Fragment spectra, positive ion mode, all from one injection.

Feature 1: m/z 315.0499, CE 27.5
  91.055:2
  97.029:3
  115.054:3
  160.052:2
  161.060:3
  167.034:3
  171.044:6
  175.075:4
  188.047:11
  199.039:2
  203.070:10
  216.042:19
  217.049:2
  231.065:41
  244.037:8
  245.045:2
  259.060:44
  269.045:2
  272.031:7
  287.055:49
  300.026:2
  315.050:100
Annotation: Composition C16H11O7+; not identified further. (p = 1.00).
Annotated peaks: 315.050 precursor; 287.055 C15H11O6+; 272.031 C14H8O6+•; 269.045 C15H9O5+; 259.060 C14H11O5+; 245.045 C13H9O5+; 244.037 C13H8O5+•; 231.065 C13H11O4+; 217.049 C12H9O4+; 216.042 C12H8O4+•; 199.039 C12H7O3+; 188.047 C11H8O3+•; 171.044 C11H7O2+; 167.034 C8H7O4+; 115.054 C9H7+; 97.029 C5H5O2+

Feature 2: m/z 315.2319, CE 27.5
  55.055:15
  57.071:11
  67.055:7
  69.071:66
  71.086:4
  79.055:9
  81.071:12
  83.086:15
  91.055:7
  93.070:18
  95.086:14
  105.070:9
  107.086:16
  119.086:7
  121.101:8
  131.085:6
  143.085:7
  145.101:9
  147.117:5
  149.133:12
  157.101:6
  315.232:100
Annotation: Composition C21H31O2+; not identified further. (p = 1.00).
Annotated peaks: 315.232 precursor; 157.101 C12H13+; 149.133 C11H17+; 147.117 C11H15+; 145.101 C11H13+; 143.085 C11H11+; 131.085 C10H11+; 121.101 C9H13+; 119.086 C9H11+; 107.086 C8H11+; 105.070 C8H9+; 95.086 C7H11+; 93.070 C7H9+; 91.055 C7H7+; 83.086 C6H11+; 81.071 C6H9+; 79.055 C6H7+; 71.086 C5H11+; 69.071 C5H9+; 67.055 C5H7+; 57.071 C4H9+; 55.055 C4H7+

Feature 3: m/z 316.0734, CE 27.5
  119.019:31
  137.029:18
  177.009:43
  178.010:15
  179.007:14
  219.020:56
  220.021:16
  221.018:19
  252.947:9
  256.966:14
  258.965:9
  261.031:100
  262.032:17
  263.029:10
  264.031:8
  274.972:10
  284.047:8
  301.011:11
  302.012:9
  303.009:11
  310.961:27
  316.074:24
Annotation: Not annotated.

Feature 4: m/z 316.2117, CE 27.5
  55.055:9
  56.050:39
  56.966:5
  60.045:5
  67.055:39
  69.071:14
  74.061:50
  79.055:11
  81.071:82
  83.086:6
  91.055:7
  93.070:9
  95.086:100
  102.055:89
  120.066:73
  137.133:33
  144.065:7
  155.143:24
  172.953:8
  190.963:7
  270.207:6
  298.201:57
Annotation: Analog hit: 3-hydroxylauroyl threonine | CCCCCCCCCC(O)CC(=O)NC(C(=O)O)C(C)O | [M+H]+ | delta -2.0157 | -H2. (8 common, 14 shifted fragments) So [M+H]+ of C16H29NO5. The link is tentative.
Annotated peaks: 298.201 C16H28NO4+; 270.207 C15H28NO3+; 144.065 C6H10NO3+; 120.066 C4H10NO3+; 102.055 C4H8NO2+; 95.086 C7H11+; 93.070 C7H9+; 91.055 C7H7+; 83.086 C6H11+; 81.071 C6H9+; 79.055 C6H7+; 74.061 C3H8NO+; 69.071 C5H9+; 67.055 C5H7+; 56.050 C3H6N+; 55.055 C4H7+

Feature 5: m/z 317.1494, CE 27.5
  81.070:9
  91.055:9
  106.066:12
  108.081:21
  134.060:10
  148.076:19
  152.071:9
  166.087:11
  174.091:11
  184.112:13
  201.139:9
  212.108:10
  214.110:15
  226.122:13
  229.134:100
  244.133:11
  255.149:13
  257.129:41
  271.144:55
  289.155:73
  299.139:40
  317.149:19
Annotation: C17H21N2O4+; most likely C17H20N2O4 as [M+H]+. No structure assigned. (p = 0.81).
Annotated peaks: 317.149 precursor; 299.139 C17H19N2O3+; 289.155 C16H21N2O3+; 271.144 C16H19N2O2+; 257.129 C15H17N2O2+; 255.149 C16H19N2O+; 244.133 C15H18NO2+; 229.134 C14H17N2O+; 226.122 C15H16NO+; 212.108 C14H14NO+; 201.139 C13H17N2+; 184.112 C13H14N+; 174.091 C11H12NO+; 166.087 C9H12NO2+; 152.071 C8H10NO2+; 148.076 C9H10NO+; 134.060 C8H8NO+; 108.081 C7H10N+; 106.066 C7H8N+; 91.055 C7H7+; 81.070 C6H9+
Chance of each structure for C17H20N2O4 [M+H]+: CCC1=C(C)C(=O)NC1=Cc1[nH]c(C=O)c(CCC(=O)O)c1C (in silico), p=11%; CCC1=C(C)C(=Cc2[nH]c(C=O)c(CCC(=O)O)c2C)NC1=O (in silico), p=5%; not listed, p=84%

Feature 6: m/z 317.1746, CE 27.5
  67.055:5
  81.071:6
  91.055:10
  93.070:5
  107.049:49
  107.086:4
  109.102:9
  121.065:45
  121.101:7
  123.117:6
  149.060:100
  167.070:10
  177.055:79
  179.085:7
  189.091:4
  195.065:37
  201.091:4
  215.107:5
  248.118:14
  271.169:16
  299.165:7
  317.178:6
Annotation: Composition C19H25O4+; not identified further. (p = 1.00).
Annotated peaks: 317.178 precursor; 299.165 C19H23O3+; 271.169 C18H23O2+; 215.107 C14H15O2+; 201.091 C13H13O2+; 195.065 C10H11O4+; 189.091 C12H13O2+; 177.055 C10H9O3+; 167.070 C9H11O3+; 149.060 C9H9O2+; 123.117 C9H15+; 121.101 C9H13+; 121.065 C8H9O+; 109.102 C8H13+; 107.086 C8H11+; 107.049 C7H7O+; 93.070 C7H9+; 91.055 C7H7+; 81.071 C6H9+; 67.055 C5H7+

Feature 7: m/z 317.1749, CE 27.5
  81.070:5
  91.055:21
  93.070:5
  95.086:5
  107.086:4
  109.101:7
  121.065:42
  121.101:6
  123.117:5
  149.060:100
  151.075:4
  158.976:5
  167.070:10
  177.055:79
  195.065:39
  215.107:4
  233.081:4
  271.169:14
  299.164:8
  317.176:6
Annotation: Composition C19H25O4+; not identified further. (p = 1.00).
Annotated peaks: 317.176 precursor; 271.169 C18H23O2+; 233.081 C13H13O4+; 215.107 C14H15O2+; 195.065 C10H11O4+; 177.055 C10H9O3+; 167.070 C9H11O3+; 151.075 C9H11O2+; 149.060 C9H9O2+; 123.117 C9H15+; 121.101 C9H13+; 121.065 C8H9O+; 109.101 C8H13+; 107.086 C8H11+; 95.086 C7H11+; 93.070 C7H9+; 91.055 C7H7+; 81.070 C6H9+

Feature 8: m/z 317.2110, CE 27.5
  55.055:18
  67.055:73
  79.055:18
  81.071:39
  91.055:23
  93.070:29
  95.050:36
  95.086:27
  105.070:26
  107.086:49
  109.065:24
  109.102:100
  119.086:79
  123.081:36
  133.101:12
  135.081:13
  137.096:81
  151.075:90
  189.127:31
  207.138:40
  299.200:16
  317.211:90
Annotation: C20H29O3+; most likely C20H28O3 as [M+H]+. No structure assigned. (p = 0.78).
Annotated peaks: 317.211 precursor; 207.138 C13H19O2+; 189.127 C13H17O+; 151.075 C9H11O2+; 137.096 C9H13O+; 135.081 C9H11O+; 133.101 C10H13+; 123.081 C8H11O+; 119.086 C9H11+; 109.102 C8H13+; 109.065 C7H9O+; 107.086 C8H11+; 105.070 C8H9+; 95.086 C7H11+; 95.050 C6H7O+; 93.070 C7H9+; 91.055 C7H7+; 81.071 C6H9+; 79.055 C6H7+; 67.055 C5H7+; 55.055 C4H7+
Chance of each structure for C20H28O3 [M+H]+: hydroxyretinoate, CC(C=CC1=C(C)C(O)CCC1(C)C)=CC=CC(C)=CC(=O)O, p=18%; CC(C=CC1=C(C)C(=O)C(O)CC1(C)C)=CC=CC(C)=CCO, p=7%; CC(C=CC=C(C)C=CC(=O)C1(C)CC(O)CC1(C)C)=CC=O, p=5%; CC(C=CC=C(C)C=CC12OC1(C)CC(O)CC2(C)C)=CC=O (in silico), p=3%; not listed, p=67%

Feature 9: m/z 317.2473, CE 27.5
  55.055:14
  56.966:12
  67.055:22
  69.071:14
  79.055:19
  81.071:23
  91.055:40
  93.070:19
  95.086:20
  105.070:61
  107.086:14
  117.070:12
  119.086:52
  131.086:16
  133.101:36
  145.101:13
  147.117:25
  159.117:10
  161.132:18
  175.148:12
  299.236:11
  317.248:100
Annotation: Composition C21H33O2+; not identified further. (p = 1.00).
Annotated peaks: 317.248 precursor; 175.148 C13H19+; 161.132 C12H17+; 159.117 C12H15+; 147.117 C11H15+; 145.101 C11H13+; 133.101 C10H13+; 131.086 C10H11+; 119.086 C9H11+; 117.070 C9H9+; 107.086 C8H11+; 105.070 C8H9+; 95.086 C7H11+; 93.070 C7H9+; 91.055 C7H7+; 81.071 C6H9+; 79.055 C6H7+; 69.071 C5H9+; 67.055 C5H7+; 55.055 C4H7+

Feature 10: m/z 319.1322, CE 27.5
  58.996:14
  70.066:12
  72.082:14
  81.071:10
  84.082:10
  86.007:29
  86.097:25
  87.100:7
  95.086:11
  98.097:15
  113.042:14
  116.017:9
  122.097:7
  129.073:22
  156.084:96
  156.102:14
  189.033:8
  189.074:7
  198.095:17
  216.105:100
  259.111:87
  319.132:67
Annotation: C13H23N2O5S+; most likely C13H22N2O5S as [M+H]+. No structure assigned. Likely class: Carboxylic acids and derivatives. (p = 0.93).
Annotated peaks: 319.132 precursor; 259.111 C11H19N2O3S+; 216.105 C10H18NO2S+; 198.095 C10H16NOS+; 189.074 C12H13S+; 189.033 C6H9N2O3S+; 156.102 C8H14NO2+; 156.084 C8H14NS+; 129.073 C7H13S+; 122.097 C8H12N+; 116.017 C4H6NOS+; 113.042 C6H9S+; 98.097 C6H12N+; 95.086 C7H11+; 86.097 C5H12N+; 86.007 C3H4NS+; 84.082 C5H10N+; 81.071 C6H9+; 72.082 C4H10N+; 70.066 C4H8N+; 58.996 C2H3S+

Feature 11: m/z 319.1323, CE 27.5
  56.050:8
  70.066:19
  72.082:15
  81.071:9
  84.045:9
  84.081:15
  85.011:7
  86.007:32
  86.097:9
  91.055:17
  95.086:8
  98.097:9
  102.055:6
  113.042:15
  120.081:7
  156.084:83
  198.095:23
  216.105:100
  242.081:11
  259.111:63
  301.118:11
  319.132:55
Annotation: C13H23N2O5S+; most likely C13H22N2O5S as [M+H]+. No structure assigned. Likely class: Carboxylic acids and derivatives. (p = 0.93).
Annotated peaks: 319.132 precursor; 259.111 C11H19N2O3S+; 216.105 C10H18NO2S+; 198.095 C10H16NOS+; 156.084 C8H14NS+; 120.081 C8H10N+; 113.042 C6H9S+; 102.055 C4H8NO2+; 98.097 C6H12N+; 95.086 C7H11+; 91.055 C7H7+; 86.097 C5H12N+; 86.007 C3H4NS+; 85.011 C4H5S+; 84.081 C5H10N+; 84.045 C4H6NO+; 81.071 C6H9+; 72.082 C4H10N+; 70.066 C4H8N+; 56.050 C3H6N+

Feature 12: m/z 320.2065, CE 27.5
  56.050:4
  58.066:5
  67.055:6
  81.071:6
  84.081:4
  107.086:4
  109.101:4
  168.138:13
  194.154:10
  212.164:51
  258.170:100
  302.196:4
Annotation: C15H30NO6+; most likely C15H29NO6 as [M+H]+. No structure assigned. (p = 0.99).
Annotated peaks: 302.196 C15H28NO5+; 258.170 C13H24NO4+; 212.164 C12H22NO2+; 194.154 C12H20NO+; 168.138 C10H18NO+; 109.101 C8H13+; 107.086 C8H11+; 84.081 C5H10N+; 81.071 C6H9+; 67.055 C5H7+; 58.066 C3H8N+; 56.050 C3H6N+
Chance of each structure for C15H29NO6 [M+H]+: O=C(O)CCCCCCCCC(NCCOCCO)C(=O)O (in silico), p=9%; O=C(CCCCCCCCC(O)C(=O)O)NCCOCCO (in silico), p=4%; not listed, p=87%

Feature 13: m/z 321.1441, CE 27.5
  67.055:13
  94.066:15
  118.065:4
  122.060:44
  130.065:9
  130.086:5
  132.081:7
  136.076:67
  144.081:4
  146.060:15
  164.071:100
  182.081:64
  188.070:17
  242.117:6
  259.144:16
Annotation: Composition C16H21N2O5+; not identified further. (p = 0.98).
Annotated peaks: 259.144 C15H19N2O2+; 188.070 C11H10NO2+; 182.081 C9H12NO3+; 164.071 C9H10NO2+; 146.060 C9H8NO+; 144.081 C10H10N+; 136.076 C8H10NO+; 132.081 C9H10N+; 130.086 C6H12NO2+; 130.065 C9H8N+; 122.060 C7H8NO+; 118.065 C8H8N+; 94.066 C6H8N+; 67.055 C5H7+

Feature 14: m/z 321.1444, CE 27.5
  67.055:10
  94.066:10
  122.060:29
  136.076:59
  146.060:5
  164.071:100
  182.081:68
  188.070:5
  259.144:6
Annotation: Composition C16H21N2O5+; not identified further. (p = 0.98).
Annotated peaks: 188.070 C11H10NO2+; 182.081 C9H12NO3+; 164.071 C9H10NO2+; 146.060 C9H8NO+; 136.076 C8H10NO+; 122.060 C7H8NO+; 94.066 C6H8N+; 67.055 C5H7+

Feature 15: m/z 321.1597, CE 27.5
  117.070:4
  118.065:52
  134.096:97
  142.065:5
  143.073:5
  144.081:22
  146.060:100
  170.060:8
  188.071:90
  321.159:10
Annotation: Composition C20H21N2O2+; not identified further. (p = 0.99).
Annotated peaks: 321.159 precursor; 188.071 C11H10NO2+; 170.060 C11H8NO+; 146.060 C9H8NO+; 144.081 C10H10N+; 142.065 C10H8N+; 134.096 C9H12N+; 118.065 C8H8N+; 117.070 C9H9+

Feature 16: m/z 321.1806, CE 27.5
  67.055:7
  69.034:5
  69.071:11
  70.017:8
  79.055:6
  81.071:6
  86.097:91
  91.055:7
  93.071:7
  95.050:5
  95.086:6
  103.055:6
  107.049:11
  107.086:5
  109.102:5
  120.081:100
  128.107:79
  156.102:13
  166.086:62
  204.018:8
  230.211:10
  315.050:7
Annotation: C17H25N2O4+; most likely C17H24N2O4 as [M+H]+. No structure assigned. Likely class: Carboxylic acids and derivatives. (p = 0.95).
Annotated peaks: 166.086 C9H12NO2+; 156.102 C8H14NO2+; 128.107 C7H14NO+; 120.081 C8H10N+; 109.102 C8H13+; 107.086 C8H11+; 107.049 C7H7O+; 103.055 C8H7+; 95.086 C7H11+; 95.050 C6H7O+; 93.071 C7H9+; 91.055 C7H7+; 86.097 C5H12N+; 81.071 C6H9+; 79.055 C6H7+; 69.071 C5H9+; 69.034 C4H5O+; 67.055 C5H7+
Chance of each structure for C17H24N2O4 [M+H]+: CC(=O)NC(CC(C)C)C(=O)NC(Cc1ccccc1)C(=O)O, p=20%; CCC(C)C(NC(C)=O)C(=O)NC(Cc1ccccc1)C(=O)O (in silico), p=16%; not listed, p=64%

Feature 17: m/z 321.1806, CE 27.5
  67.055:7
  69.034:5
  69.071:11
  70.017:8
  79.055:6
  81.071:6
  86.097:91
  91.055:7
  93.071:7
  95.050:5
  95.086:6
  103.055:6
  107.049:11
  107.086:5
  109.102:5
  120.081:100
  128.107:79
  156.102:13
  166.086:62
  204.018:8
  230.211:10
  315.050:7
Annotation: C17H25N2O4+; most likely C17H24N2O4 as [M+H]+. No structure assigned. Likely class: Carboxylic acids and derivatives. (p = 0.95).
Annotated peaks: 166.086 C9H12NO2+; 156.102 C8H14NO2+; 128.107 C7H14NO+; 120.081 C8H10N+; 109.102 C8H13+; 107.086 C8H11+; 107.049 C7H7O+; 103.055 C8H7+; 95.086 C7H11+; 95.050 C6H7O+; 93.071 C7H9+; 91.055 C7H7+; 86.097 C5H12N+; 81.071 C6H9+; 79.055 C6H7+; 69.071 C5H9+; 69.034 C4H5O+; 67.055 C5H7+
Chance of each structure for C17H24N2O4 [M+H]+: CC(=O)NC(CC(C)C)C(=O)NC(Cc1ccccc1)C(=O)O, p=20%; CCC(C)C(NC(C)=O)C(=O)NC(Cc1ccccc1)C(=O)O (in silico), p=16%; not listed, p=64%

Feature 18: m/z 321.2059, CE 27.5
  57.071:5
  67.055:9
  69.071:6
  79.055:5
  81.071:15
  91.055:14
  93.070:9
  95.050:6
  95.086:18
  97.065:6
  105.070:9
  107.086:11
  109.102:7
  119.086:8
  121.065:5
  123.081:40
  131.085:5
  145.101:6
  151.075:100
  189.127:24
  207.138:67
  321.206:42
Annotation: Composition C19H29O4+; not identified further. (p = 1.00).
Annotated peaks: 321.206 precursor; 207.138 C13H19O2+; 189.127 C13H17O+; 151.075 C9H11O2+; 145.101 C11H13+; 131.085 C10H11+; 123.081 C8H11O+; 121.065 C8H9O+; 119.086 C9H11+; 109.102 C8H13+; 107.086 C8H11+; 105.070 C8H9+; 97.065 C6H9O+; 95.086 C7H11+; 95.050 C6H7O+; 93.070 C7H9+; 91.055 C7H7+; 81.071 C6H9+; 79.055 C6H7+; 69.071 C5H9+; 67.055 C5H7+; 57.071 C4H9+

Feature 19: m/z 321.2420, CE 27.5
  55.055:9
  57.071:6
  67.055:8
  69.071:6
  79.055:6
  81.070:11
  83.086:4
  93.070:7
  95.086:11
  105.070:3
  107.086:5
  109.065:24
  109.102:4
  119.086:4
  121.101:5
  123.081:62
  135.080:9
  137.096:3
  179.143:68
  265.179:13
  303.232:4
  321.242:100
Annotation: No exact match. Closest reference: FA 18:3;O ([M+H-H2O]+ 277.2162), shifted by +44.0262 (+C2H4O). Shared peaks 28, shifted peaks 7. That gives C20H33O3+. Treat the relationship as a lead only.
Annotated peaks: 321.242 precursor; 303.232 C20H31O2+; 179.143 C12H19O+; 137.096 C9H13O+; 135.080 C9H11O+; 123.081 C8H11O+; 121.101 C9H13+; 119.086 C9H11+; 109.102 C8H13+; 109.065 C7H9O+; 107.086 C8H11+; 105.070 C8H9+; 95.086 C7H11+; 93.070 C7H9+; 83.086 C6H11+; 81.070 C6H9+; 79.055 C6H7+; 69.071 C5H9+; 67.055 C5H7+; 57.071 C4H9+; 55.055 C4H7+

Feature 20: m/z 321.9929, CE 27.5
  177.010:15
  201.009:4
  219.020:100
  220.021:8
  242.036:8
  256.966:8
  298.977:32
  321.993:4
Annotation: No annotation.

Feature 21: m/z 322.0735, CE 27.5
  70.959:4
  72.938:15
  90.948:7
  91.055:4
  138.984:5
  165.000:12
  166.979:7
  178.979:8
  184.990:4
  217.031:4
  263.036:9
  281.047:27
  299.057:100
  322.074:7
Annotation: Not annotated.

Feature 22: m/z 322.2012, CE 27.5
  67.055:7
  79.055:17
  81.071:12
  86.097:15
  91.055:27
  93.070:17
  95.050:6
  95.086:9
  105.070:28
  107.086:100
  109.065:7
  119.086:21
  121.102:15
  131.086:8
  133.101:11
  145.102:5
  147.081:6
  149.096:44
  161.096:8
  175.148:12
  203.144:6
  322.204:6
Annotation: C18H28NO4+; most likely C18H27NO4 as [M+H]+. No structure assigned. (p = 0.81).
Annotated peaks: 322.204 precursor; 203.144 C14H19O+; 175.148 C13H19+; 161.096 C11H13O+; 149.096 C10H13O+; 147.081 C10H11O+; 145.102 C11H13+; 133.101 C10H13+; 131.086 C10H11+; 121.102 C9H13+; 119.086 C9H11+; 109.065 C7H9O+; 107.086 C8H11+; 105.070 C8H9+; 95.086 C7H11+; 95.050 C6H7O+; 93.070 C7H9+; 91.055 C7H7+; 86.097 C5H12N+; 81.071 C6H9+; 79.055 C6H7+; 67.055 C5H7+
Chance of each structure for C18H27NO4 [M+H]+: CFA-L-isoleucine, CCC1C=C(C(=O)NC(C(=O)O)C(C)CC)C2CCC(=O)C2C1, p=18%; not listed, p=82%

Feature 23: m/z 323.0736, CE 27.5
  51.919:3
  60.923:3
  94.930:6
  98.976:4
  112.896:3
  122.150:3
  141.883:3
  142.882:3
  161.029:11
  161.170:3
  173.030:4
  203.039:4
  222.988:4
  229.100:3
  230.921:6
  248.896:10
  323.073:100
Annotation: No annotation.

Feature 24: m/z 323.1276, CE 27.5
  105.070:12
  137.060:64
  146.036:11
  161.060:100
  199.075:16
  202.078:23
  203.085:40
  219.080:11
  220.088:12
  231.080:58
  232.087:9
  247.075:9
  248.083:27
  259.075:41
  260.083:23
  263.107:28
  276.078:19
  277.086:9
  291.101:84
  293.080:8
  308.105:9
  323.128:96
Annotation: Composition C20H19O4+; not identified further. (p = 1.00).
Annotated peaks: 323.128 precursor; 277.086 C18H13O3+; 276.078 C18H12O3+•; 263.107 C18H15O2+; 259.075 C18H11O2+; 248.083 C17H12O2+•; 247.075 C17H11O2+; 231.080 C17H11O+; 220.088 C16H12O+•; 219.080 C16H11O+; 203.085 C16H11+; 202.078 C16H10+•; 199.075 C13H11O2+; 161.060 C10H9O2+; 146.036 C9H6O2+•; 137.060 C8H9O2+; 105.070 C8H9+

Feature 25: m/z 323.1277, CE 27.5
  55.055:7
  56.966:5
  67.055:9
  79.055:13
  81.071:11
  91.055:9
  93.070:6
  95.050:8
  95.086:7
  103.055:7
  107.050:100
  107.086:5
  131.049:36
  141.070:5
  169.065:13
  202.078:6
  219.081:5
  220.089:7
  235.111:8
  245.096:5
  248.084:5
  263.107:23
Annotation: C20H19O4+; most likely C20H18O4 as [M+H]+. No structure assigned. (p = 0.72).
Annotated peaks: 263.107 C18H15O2+; 245.096 C18H13O+; 235.111 C17H15O+; 219.081 C16H11O+; 169.065 C12H9O+; 141.070 C11H9+; 131.049 C9H7O+; 107.086 C8H11+; 107.050 C7H7O+; 103.055 C8H7+; 95.086 C7H11+; 95.050 C6H7O+; 93.070 C7H9+; 91.055 C7H7+; 81.071 C6H9+; 79.055 C6H7+; 67.055 C5H7+; 55.055 C4H7+

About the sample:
Study organism: Cucurbita moschata
Instrument: Q Exactive
Title: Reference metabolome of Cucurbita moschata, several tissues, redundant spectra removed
